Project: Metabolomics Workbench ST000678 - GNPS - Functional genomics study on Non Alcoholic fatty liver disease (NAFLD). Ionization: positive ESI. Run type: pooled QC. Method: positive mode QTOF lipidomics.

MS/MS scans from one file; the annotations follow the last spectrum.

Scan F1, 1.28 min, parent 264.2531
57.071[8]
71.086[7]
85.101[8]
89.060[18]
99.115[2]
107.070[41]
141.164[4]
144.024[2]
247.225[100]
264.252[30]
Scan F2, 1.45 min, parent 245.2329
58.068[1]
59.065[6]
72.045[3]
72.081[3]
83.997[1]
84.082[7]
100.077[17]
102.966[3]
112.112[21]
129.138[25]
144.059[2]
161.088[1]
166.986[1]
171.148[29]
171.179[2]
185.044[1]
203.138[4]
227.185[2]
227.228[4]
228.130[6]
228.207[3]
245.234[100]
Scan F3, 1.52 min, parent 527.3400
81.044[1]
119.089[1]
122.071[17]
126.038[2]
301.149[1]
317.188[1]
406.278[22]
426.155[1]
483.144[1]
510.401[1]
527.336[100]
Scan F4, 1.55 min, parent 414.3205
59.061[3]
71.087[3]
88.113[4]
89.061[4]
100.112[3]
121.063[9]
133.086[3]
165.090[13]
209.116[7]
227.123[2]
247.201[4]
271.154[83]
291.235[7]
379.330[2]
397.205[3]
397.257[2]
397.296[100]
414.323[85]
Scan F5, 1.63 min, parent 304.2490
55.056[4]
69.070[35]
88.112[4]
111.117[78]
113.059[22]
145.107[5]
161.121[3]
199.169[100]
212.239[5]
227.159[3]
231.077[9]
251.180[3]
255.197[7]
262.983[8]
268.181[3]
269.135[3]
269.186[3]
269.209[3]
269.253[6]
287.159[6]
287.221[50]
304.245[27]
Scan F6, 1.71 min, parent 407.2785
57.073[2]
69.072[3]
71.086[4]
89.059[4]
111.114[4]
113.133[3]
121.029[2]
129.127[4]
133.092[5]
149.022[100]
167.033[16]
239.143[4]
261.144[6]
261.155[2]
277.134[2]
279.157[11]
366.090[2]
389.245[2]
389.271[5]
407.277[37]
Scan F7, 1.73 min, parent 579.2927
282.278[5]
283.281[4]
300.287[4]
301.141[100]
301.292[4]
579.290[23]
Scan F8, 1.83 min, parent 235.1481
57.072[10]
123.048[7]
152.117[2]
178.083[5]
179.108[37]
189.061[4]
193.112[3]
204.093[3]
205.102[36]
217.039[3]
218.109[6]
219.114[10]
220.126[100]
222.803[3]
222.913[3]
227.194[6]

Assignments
F1 (264.2531): Ion C14H34NO3+, likely [M+NH4]+ of C14H30O3; structure open.
Candidates for C14H30O3 [M+NH4]+, with the chance of each: 42% 2-(2-decoxyethoxy)ethanol, CCCCCCCCCCOCCOCCO; 5% 2-[2-(8-methylnonoxy)ethoxy]ethanol, CC(C)CCCCCCCOCCOCCO; 4% 2-[2-(3-methylnonoxy)ethoxy]ethanol, CCCCCCC(C)CCOCCOCCO; 3% 2-[2-(7-methylnonoxy)ethoxy]ethanol, CCC(C)CCCCCCOCCOCCO; 46% something else
Annotated peaks: m/z 264.252 C14H34NO3+ (precursor); m/z 247.225 C14H31O3+ (loss of NH3); m/z 107.070 C4H11O3+; m/z 85.101 C6H13+; m/z 71.086 C5H11+
F2 (245.2329): Ion C12H29N4O+, likely [M+H]+ of C12H28N4O; structure open.
Annotated peaks: m/z 245.234 C12H29N4O+ (precursor); m/z 228.207 C12H26N3O+ (loss of NH3); m/z 171.148 C9H19N2O+ (loss of C3H10N2); m/z 129.138 C7H17N2+; m/z 112.112 C7H14N+; m/z 100.077 C5H10NO+; m/z 84.082 C5H10N+; m/z 72.081 C4H10N+; m/z 72.045 C3H6NO+
F3 (527.3400): Ion C30H47N4O2S+, likely [M]+ of C30H47N4O2S; structure open. Likely class: Diazines.
Candidates for C30H47N4O2S [M]+, with the chance of each: 13% CCCCCC=CCC=CCCCCCCCC(=O)OCCc1sc[n+](Cc2cnc(C)nc2N)c1C (in silico); 6% CCCCCC=CCC=CCCCCCCCC(=O)Nc1nc(C)ncc1C[n+]1csc(CCO)c1C (in silico); 81% something else
Annotated peaks: m/z 527.336 C30H47N4O2S+ (precursor); m/z 406.278 C24H40NO2S+; m/z 301.149 C16H21N4S+; m/z 126.038 C6H8NS+; m/z 122.071 C6H8N3+
F4 (414.3205): Ion formula C23H44NO5+; adduct and structure open.
Annotated peaks: m/z 414.323 C23H44NO5+ (precursor); m/z 397.296 C23H41O5+ (loss of NH3); m/z 271.154 C14H23O5+; m/z 209.116 C12H17O3+; m/z 165.090 C10H13O2+; m/z 121.063 C8H9O+
F5 (304.2490): Ion formula C16H34NO4+; adduct and structure open. Likely class: Carboxylic acids and derivatives.
Annotated peaks: m/z 304.245 C16H34NO4+ (precursor); m/z 287.221 C16H31O4+ (loss of NH3); m/z 255.197 C15H27O3+ (loss of CH7NO); m/z 212.239 C14H30N+ (loss of C2H4O4); m/z 199.169 C12H23O2+; m/z 113.059 C6H9O2+; m/z 111.117 C8H15+; m/z 69.070 C5H9+
F6 (407.2785): Ion formula C24H39O5+; adduct and structure open. Likely class: Benzene and substituted derivatives.
Annotated peaks: m/z 407.277 C24H39O5+ (precursor); m/z 389.271 C24H37O4+ (loss of H2O); m/z 279.157 C16H23O4+; m/z 167.033 C8H7O4+; m/z 149.022 C8H5O3+; m/z 129.127 C8H17O+; m/z 71.086 C5H11+
F7 (579.2927): Ion formula C32H44NaO8+; adduct and structure open.
F8 (235.1481): Ion formula C18H19+; adduct and structure open. May be an in-source fragment.
Annotated peaks: m/z 205.102 C16H13+ (loss of C2H6)
